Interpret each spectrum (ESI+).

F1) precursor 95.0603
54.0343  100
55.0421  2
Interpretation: Ion formula C5H7N2+; adduct and structure open. Possibly formed in the source. Elutes at 6.5 min. Collision energy 53.

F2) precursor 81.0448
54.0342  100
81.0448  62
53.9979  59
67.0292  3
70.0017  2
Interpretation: Likely formula C4H4N2 ([M+H]+, ion C4H5N2+). Elutes at 6.5 min. Collision energy 53.
Structure candidates for C4H4N2 [M+H]+, most likely first: Pyrimidine, c1cncnc1 0.30; Pyrazine, c1cnccn1 0.17; Succinonitrile, N#CCCC#N 0.09; Pyridazine, c1ccnnc1 0.08; cyclobut-3-ene-1,2-diimine, N=c1ccc1=N 0.06; other 0.30

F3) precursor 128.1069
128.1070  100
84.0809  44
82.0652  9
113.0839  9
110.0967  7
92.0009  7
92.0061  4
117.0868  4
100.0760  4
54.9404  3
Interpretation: Ion formula C7H14NO+; adduct and structure open. Elutes at 6.4 min. Collision energy 53.

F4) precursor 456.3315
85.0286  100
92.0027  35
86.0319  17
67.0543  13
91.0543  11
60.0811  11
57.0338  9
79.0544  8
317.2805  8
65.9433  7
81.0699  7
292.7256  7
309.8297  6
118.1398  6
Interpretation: acylcarnitine; CAR 18:2;O2; C25H45NO6; [M+H]+. Elutes at 6.3 min. Collision energy 53.

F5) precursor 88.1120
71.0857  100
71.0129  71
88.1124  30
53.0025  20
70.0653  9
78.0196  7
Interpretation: Ion formula C5H14N+; adduct and structure open. Elutes at 6.4 min. Collision energy 53.

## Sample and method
Organism or sample type: Mus musculus
Instrument: Thermo Q Exactive Orbitrap
Run details: material: duodenum intestinal content; time: 4 h after injection; treatment: vehicle (saline); sample source: Intestinal content; treatment group: Vehicle; chromatography: HILIC; Merck SeQuant ZIC-HILIC (150 x 2.1 mm, 5 µm)
Data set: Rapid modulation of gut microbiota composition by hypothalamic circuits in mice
